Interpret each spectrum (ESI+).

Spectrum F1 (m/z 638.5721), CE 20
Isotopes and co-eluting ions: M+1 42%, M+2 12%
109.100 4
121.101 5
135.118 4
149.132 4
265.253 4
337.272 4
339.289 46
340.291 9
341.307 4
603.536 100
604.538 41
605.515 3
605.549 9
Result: Head-group and chain ions give diacylglycerol: DG 18:1_18:1, C39H72O5, [M+NH4]+. Eluted at 348 s.
Peak formulas, by exact mass: m/z 603.536 C39H71O4+ (H2O + NH3 lost); m/z 341.307 C21H41O3+; m/z 339.289 C21H39O3+; m/z 149.132 C11H17+; m/z 121.101 C9H13+

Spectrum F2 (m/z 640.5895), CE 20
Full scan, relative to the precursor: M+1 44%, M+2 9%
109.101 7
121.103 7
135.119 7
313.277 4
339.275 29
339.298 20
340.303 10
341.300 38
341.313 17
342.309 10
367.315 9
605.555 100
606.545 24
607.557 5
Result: Ion formula C39H78NO5+; adduct and structure open. Class: Glycerolipids. Eluted at 367 s.
Peak formulas, by exact mass: m/z 606.545 C38H72NO4+ (CH6O lost); m/z 605.555 C39H73O4+ (H2O + NH3 lost); m/z 121.103 C9H13+; m/z 109.101 C8H13+

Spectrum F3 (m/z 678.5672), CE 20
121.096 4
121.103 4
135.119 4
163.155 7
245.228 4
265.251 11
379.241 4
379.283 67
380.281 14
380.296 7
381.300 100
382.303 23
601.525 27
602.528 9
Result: Tentative composition C41H76NO6+. Eluted at 346 s.
Peak formulas, by exact mass: m/z 601.525 C39H69O4+ (C2H7NO2 lost); m/z 381.300 C23H41O4+; m/z 380.281 C22H38NO4+; m/z 379.283 C23H39O4+; m/z 265.251 C18H33O+; m/z 245.228 C18H29+; m/z 121.103 C9H13+

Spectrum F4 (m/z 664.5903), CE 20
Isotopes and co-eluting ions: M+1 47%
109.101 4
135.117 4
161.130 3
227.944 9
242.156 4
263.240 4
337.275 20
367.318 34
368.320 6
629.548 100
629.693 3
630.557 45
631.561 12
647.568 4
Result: diacylglycerol; DG 18:2_20:1; C41H74O5; [M+NH4]+. Eluted at 352 s.
Peak formulas, by exact mass: m/z 629.548 C41H73O4+ (H2O + NH3 lost); m/z 367.318 C23H43O3+; m/z 337.275 C21H37O3+; m/z 109.101 C8H13+

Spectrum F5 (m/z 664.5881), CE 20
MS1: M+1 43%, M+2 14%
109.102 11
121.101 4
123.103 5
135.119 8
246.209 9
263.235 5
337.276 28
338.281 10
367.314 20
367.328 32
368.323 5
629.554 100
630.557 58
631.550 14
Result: Ion formula C41H78NO5+; adduct and structure open. Class: Glycerolipids. Eluted at 352 s.
Peak formulas, by exact mass: m/z 629.554 C41H73O4+ (H2O + NH3 lost); m/z 263.235 C18H31O+; m/z 246.209 C13H28NO3+; m/z 121.101 C9H13+; m/z 109.102 C8H13+

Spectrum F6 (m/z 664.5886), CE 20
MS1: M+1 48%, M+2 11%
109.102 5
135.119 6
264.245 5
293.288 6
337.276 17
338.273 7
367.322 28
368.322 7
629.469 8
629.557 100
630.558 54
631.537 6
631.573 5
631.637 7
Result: Fragments are those of a diacylglycerol. Mass fits DG 18:2_20:1, C41H74O5, as [M+NH4]+. Eluted at 355 s.
Peak formulas, by exact mass: m/z 629.557 C41H73O4+ (H2O + NH3 lost); m/z 367.322 C23H43O3+; m/z 109.102 C8H13+

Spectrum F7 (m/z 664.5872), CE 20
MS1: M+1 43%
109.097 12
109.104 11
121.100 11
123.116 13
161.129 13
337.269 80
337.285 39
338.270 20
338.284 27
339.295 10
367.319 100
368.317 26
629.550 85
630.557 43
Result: Ion formula C41H78NO5+; adduct and structure open. Class: Glycerolipids. Eluted at 348 s.
Peak formulas, by exact mass: m/z 629.550 C41H73O4+ (H2O + NH3 lost); m/z 368.317 C22H42NO3+; m/z 367.319 C23H43O3+; m/z 338.284 C24H36N+; m/z 123.116 C9H15+; m/z 121.100 C9H13+

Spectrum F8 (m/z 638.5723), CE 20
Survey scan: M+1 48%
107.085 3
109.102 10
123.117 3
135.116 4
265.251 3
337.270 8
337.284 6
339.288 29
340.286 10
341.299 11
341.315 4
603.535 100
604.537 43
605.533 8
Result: diacylglycerol; DG 18:1_18:1; C39H72O5; [M+NH4]+. Eluted at 349 s.
Peak formulas, by exact mass: m/z 603.535 C39H71O4+ (H2O + NH3 lost); m/z 340.286 C20H38NO3+; m/z 339.288 C21H39O3+; m/z 135.116 C10H15+; m/z 109.102 C8H13+

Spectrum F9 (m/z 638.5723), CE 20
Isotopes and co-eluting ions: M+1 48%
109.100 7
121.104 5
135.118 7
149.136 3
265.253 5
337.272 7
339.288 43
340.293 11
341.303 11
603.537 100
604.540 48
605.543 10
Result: diacylglycerol; DG 18:1_18:1; C39H72O5; [M+NH4]+. Eluted at 349 s.
Peak formulas, by exact mass: m/z 603.537 C39H71O4+ (H2O + NH3 lost); m/z 341.303 C21H41O3+; m/z 339.288 C21H39O3+; m/z 337.272 C21H37O3+; m/z 265.253 C18H33O+; m/z 135.118 C10H15+; m/z 109.100 C8H13+

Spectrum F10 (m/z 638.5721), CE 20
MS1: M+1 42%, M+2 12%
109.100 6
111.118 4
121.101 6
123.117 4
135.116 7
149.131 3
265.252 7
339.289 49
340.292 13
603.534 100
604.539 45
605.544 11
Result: Lipid: DG 18:1_18:1 (C39H72O5, [M+NH4]+). Chain lengths come from the fragments; sn-positions and double-bond positions are open. Eluted at 347 s.
Peak formulas, by exact mass: m/z 603.534 C39H71O4+ (H2O + NH3 lost); m/z 339.289 C21H39O3+; m/z 265.252 C18H33O+; m/z 135.116 C10H15+; m/z 121.101 C9H13+; m/z 109.100 C8H13+

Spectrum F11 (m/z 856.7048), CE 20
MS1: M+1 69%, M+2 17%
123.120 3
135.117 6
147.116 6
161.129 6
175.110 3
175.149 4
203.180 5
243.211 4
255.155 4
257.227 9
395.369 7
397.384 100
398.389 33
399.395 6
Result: Level 3: C53H90O7 | [M+NH4]+ | *OCC1OC(OC2CCC3(C)C(=CCC4C3CCC3(C)C(C(C)CCC(CC)C(C)C)CCC43)C2)C(O)C(O)C1O with * = one 18:2 acyl chain or isomer. Eluted at 370 s.
Peak formulas, by exact mass: m/z 397.384 C29H49+; m/z 243.211 C18H27+; m/z 203.180 C15H23+; m/z 175.149 C13H19+; m/z 147.116 C11H15+; m/z 135.117 C10H15+

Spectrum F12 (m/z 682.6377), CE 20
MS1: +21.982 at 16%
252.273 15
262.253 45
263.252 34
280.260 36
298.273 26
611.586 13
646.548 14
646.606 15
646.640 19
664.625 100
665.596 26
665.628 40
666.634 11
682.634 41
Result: Ion C42H84NO5+, likely [M+H]+ of C42H83NO5; structure open. Class: Sphingolipids. Eluted at 352 s.
Peak formulas, by exact mass: m/z 682.634 C42H84NO5+ precursor; m/z 664.625 C42H82NO4+ (H2O lost); m/z 298.273 C18H36NO2+; m/z 262.253 C18H32N+

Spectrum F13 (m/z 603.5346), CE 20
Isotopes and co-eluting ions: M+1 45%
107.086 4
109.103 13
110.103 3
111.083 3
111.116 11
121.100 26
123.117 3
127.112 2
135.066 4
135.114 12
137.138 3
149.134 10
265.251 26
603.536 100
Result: Ion formula C39H71O4+; adduct and structure open. Class: Glycerolipids. Eluted at 346 s.
Peak formulas, by exact mass: m/z 603.536 C39H71O4+ precursor; m/z 265.251 C18H33O+; m/z 135.066 C5H11O4+; m/z 127.112 C8H15O+; m/z 123.117 C9H15+; m/z 121.100 C9H13+; m/z 111.116 C8H15+; m/z 107.086 C8H11+

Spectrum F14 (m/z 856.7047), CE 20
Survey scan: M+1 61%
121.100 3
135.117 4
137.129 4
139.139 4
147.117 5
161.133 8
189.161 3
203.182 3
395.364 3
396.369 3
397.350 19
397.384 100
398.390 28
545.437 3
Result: Level 3: C53H90O7 | [M+NH4]+ | *OCC1OC(OC2CCC3(C)C(=CCC4C3CCC3(C)C(C(C)CCC(CC)C(C)C)CCC43)C2)C(O)C(O)C1O with * = one 18:2 acyl chain or isomer. Double-bond position and branching are not determined. Eluted at 371 s.
Peak formulas, by exact mass: m/z 397.384 C29H49+; m/z 161.133 C12H17+; m/z 147.117 C11H15+; m/z 135.117 C10H15+; m/z 121.100 C9H13+

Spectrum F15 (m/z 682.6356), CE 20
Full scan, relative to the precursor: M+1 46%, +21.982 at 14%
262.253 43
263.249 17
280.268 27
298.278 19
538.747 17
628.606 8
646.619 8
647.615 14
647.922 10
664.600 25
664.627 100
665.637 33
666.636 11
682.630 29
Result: Ion C42H84NO5+, likely [M+H]+ of C42H83NO5; structure open. Class: Sphingolipids. Eluted at 356 s.
Peak formulas, by exact mass: m/z 682.630 C42H84NO5+ precursor; m/z 664.627 C42H82NO4+ (H2O lost); m/z 646.619 C42H80NO3+ (2 H2O lost); m/z 628.606 C42H78NO2+ (3 H2O lost); m/z 262.253 C18H32N+

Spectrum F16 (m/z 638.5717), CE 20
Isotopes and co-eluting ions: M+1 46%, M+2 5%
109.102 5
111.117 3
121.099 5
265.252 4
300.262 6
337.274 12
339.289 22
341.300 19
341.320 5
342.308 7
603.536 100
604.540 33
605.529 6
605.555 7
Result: Level 3: DG 36:2 | C39H72O5 | [M+NH4]+. Eluted at 350 s.
Peak formulas, by exact mass: m/z 603.536 C39H71O4+ (H2O + NH3 lost); m/z 341.320 C25H41+; m/z 339.289 C21H39O3+; m/z 337.274 C21H37O3+; m/z 109.102 C8H13+

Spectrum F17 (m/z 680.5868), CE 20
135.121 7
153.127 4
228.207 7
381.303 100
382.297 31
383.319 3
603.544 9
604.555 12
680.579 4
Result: Ion formula C41H78NO6+; adduct and structure open. Class: Glycerolipids. Eluted at 370 s.
Peak formulas, by exact mass: m/z 680.579 C41H78NO6+ precursor; m/z 604.555 C35H74NO6+ (C6H4 lost); m/z 382.297 C22H40NO4+; m/z 381.303 C23H41O4+

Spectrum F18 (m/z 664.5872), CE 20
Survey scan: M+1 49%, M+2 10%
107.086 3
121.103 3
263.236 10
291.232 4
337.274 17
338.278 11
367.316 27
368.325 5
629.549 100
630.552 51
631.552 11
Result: Lipid: DG 18:2_20:1 (C41H74O5, [M+NH4]+). Double-bond positions are not determined. Eluted at 354 s.
Peak formulas, by exact mass: m/z 629.549 C41H73O4+ (H2O + NH3 lost); m/z 337.274 C21H37O3+; m/z 263.236 C18H31O+

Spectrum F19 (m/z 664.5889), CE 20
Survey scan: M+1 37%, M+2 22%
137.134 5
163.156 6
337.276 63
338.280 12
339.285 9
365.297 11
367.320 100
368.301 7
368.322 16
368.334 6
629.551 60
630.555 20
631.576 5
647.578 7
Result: Ion formula C41H78NO5+; adduct and structure open. Class: Glycerolipids. Eluted at 349 s.
Peak formulas, by exact mass: m/z 629.551 C41H73O4+ (H2O + NH3 lost); m/z 367.320 C23H43O3+

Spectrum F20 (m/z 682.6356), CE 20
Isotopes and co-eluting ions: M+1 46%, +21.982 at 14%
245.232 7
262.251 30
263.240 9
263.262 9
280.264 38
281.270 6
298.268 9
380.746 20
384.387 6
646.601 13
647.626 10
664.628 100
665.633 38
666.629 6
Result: Ion C42H84NO5+, likely [M+H]+ of C42H83NO5; structure open. Class: Sphingolipids. Eluted at 356 s.
Peak formulas, by exact mass: m/z 664.628 C42H82NO4+ (H2O lost); m/z 384.387 C24H50NO2+; m/z 280.264 C18H34NO+; m/z 262.251 C18H32N+

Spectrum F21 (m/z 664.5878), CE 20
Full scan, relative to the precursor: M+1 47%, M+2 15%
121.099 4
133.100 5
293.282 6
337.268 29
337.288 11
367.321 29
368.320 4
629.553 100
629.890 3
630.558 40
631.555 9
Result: Tentative composition C41H78NO5+. Eluted at 354 s.
Peak formulas, by exact mass: m/z 629.553 C41H73O4+ (H2O + NH3 lost); m/z 367.321 C23H43O3+; m/z 337.288 C25H37+; m/z 293.282 C20H37O+; m/z 133.100 C10H13+

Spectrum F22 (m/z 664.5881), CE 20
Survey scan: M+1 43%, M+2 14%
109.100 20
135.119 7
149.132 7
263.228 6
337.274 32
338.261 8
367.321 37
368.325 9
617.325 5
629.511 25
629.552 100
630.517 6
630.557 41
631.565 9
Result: Head-group and chain ions give diacylglycerol: DG 18:2_20:1, C41H74O5, [M+NH4]+. Chain lengths come from the fragments; sn-positions and double-bond positions are open. Eluted at 351 s.
Peak formulas, by exact mass: m/z 629.552 C41H73O4+ (H2O + NH3 lost); m/z 367.321 C23H43O3+; m/z 337.274 C21H37O3+; m/z 149.132 C11H17+; m/z 109.100 C8H13+

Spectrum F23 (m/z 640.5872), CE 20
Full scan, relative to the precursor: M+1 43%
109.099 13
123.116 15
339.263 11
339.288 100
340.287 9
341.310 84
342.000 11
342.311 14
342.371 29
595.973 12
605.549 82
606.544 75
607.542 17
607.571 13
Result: Ion formula C39H78NO5+; adduct and structure open. Class: Glycerolipids. Eluted at 366 s.
Peak formulas, by exact mass: m/z 606.544 C38H72NO4+ (CH6O lost); m/z 605.549 C39H73O4+ (H2O + NH3 lost); m/z 342.371 C22H48NO+; m/z 340.287 C20H38NO3+; m/z 339.288 C21H39O3+; m/z 123.116 C9H15+

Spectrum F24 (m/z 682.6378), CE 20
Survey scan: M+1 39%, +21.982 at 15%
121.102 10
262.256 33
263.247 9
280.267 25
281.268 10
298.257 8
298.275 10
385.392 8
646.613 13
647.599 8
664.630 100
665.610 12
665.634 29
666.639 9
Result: Ion C42H84NO5+, likely [M+H]+ of C42H83NO5; structure open. Class: Sphingolipids. Eluted at 357 s.
Peak formulas, by exact mass: m/z 665.610 C42H81O5+ (NH3 lost); m/z 664.630 C42H82NO4+ (H2O lost); m/z 647.599 C42H79O4+ (H2O + NH3 lost); m/z 646.613 C42H80NO3+ (2 H2O lost); m/z 298.275 C18H36NO2+; m/z 262.256 C18H32N+; m/z 121.102 C9H13+

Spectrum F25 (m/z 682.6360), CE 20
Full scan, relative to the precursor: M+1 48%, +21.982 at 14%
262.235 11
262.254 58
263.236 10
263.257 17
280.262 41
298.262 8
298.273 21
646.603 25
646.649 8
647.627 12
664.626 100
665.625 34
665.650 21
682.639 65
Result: Ion C42H84NO5+, likely [M+H]+ of C42H83NO5; structure open. Class: Sphingolipids. Eluted at 352 s.
Peak formulas, by exact mass: m/z 682.639 C42H84NO5+ precursor; m/z 664.626 C42H82NO4+ (H2O lost); m/z 298.273 C18H36NO2+; m/z 280.262 C18H34NO+; m/z 263.236 C18H31O+; m/z 262.254 C18H32N+

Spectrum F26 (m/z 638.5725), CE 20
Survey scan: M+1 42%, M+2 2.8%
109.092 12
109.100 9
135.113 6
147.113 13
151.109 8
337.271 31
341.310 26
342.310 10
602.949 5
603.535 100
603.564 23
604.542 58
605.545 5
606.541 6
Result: Ion formula C39H76NO5+; adduct and structure open. Class: Glycerolipids. Eluted at 352 s.
Peak formulas, by exact mass: m/z 606.541 C38H72NO4+ (CH4O lost); m/z 603.535 C39H71O4+ (H2O + NH3 lost); m/z 337.271 C21H37O3+; m/z 109.100 C8H13+

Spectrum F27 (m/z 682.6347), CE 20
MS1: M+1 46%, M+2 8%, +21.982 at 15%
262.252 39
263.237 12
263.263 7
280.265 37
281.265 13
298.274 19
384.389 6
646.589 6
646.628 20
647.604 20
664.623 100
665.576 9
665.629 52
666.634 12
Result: Ion C42H84NO5+, likely [M+H]+ of C42H83NO5; structure open. Class: Sphingolipids. Eluted at 354 s.
Peak formulas, by exact mass: m/z 664.623 C42H82NO4+ (H2O lost); m/z 298.274 C18H36NO2+; m/z 280.265 C18H34NO+; m/z 263.237 C18H31O+; m/z 262.252 C18H32N+

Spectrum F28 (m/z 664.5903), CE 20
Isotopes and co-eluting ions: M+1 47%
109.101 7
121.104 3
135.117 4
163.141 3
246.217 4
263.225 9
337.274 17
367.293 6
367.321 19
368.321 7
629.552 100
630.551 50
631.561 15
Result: Ion formula C41H78NO5+; adduct and structure open. Class: Glycerolipids. Eluted at 353 s.
Peak formulas, by exact mass: m/z 630.551 C40H72NO4+ (CH6O lost); m/z 629.552 C41H73O4+ (H2O + NH3 lost); m/z 367.321 C23H43O3+; m/z 337.274 C21H37O3+; m/z 135.117 C10H15+; m/z 109.101 C8H13+

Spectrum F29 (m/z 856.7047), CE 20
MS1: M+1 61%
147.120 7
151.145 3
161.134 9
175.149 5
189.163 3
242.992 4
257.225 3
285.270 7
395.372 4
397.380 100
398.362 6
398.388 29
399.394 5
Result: Tentative: *OCC1OC(OC2CCC3(C)C(=CCC4C3CCC3(C)C(C(C)CCC(CC)C(C)C)CCC43)C2)C(O)C(O)C1O with * = one 18:2 acyl chain (C53H90O7, [M+NH4]+). The chain is known only by its carbons and double bonds. Eluted at 370 s.
Peak formulas, by exact mass: m/z 397.380 C29H49+; m/z 189.163 C14H21+; m/z 175.149 C13H19+

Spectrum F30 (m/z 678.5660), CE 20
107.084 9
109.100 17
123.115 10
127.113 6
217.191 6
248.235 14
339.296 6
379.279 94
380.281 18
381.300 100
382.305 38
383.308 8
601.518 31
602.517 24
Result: Ion formula C41H76NO6+; adduct and structure open. Class: Glycerolipids. Eluted at 348 s.
Peak formulas, by exact mass: m/z 602.517 C38H68NO4+ (C3H8O2 lost); m/z 601.518 C39H69O4+ (C2H7NO2 lost); m/z 381.300 C23H41O4+; m/z 248.235 C17H30N+; m/z 127.113 C8H15O+; m/z 109.100 C8H13+; m/z 107.084 C8H11+

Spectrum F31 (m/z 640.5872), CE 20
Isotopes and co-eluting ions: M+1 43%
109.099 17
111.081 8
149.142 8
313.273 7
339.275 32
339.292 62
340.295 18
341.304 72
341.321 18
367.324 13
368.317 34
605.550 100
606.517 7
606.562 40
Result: Ion formula C39H78NO5+; adduct and structure open. Class: Glycerolipids. Eluted at 367 s.
Peak formulas, by exact mass: m/z 605.550 C39H73O4+ (H2O + NH3 lost); m/z 368.317 C22H42NO3+; m/z 367.324 C23H43O3+; m/z 341.321 C25H41+; m/z 341.304 C21H41O3+; m/z 313.273 C19H37O3+; m/z 111.081 C7H11O+

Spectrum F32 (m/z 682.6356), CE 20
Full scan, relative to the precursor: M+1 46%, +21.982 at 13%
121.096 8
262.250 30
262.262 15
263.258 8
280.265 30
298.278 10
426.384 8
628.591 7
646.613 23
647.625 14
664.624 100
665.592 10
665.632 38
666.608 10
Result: Ion C42H84NO5+, likely [M+H]+ of C42H83NO5; structure open. Class: Sphingolipids. Eluted at 354 s.
Peak formulas, by exact mass: m/z 666.608 C41H80NO5+ (CH4 lost); m/z 664.624 C42H82NO4+ (H2O lost); m/z 646.613 C42H80NO3+ (2 H2O lost); m/z 628.591 C38H78NO5+ (C4H6 lost); m/z 280.265 C18H34NO+; m/z 262.250 C18H32N+

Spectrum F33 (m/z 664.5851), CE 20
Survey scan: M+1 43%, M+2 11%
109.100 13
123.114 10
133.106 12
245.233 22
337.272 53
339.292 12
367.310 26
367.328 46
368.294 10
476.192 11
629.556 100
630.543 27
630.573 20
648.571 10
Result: Ion formula C41H78NO5+; adduct and structure open. Class: Glycerolipids. Eluted at 351 s.
Peak formulas, by exact mass: m/z 630.543 C40H72NO4+ (CH6O lost); m/z 629.556 C41H73O4+ (H2O + NH3 lost); m/z 339.292 C21H39O3+; m/z 337.272 C21H37O3+; m/z 109.100 C8H13+

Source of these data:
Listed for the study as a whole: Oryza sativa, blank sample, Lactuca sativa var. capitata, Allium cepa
MS platform: Waters Xevo G2 Q-Tof
Sample: tissue: seed; organism: Fagopyrum esculentum
Study: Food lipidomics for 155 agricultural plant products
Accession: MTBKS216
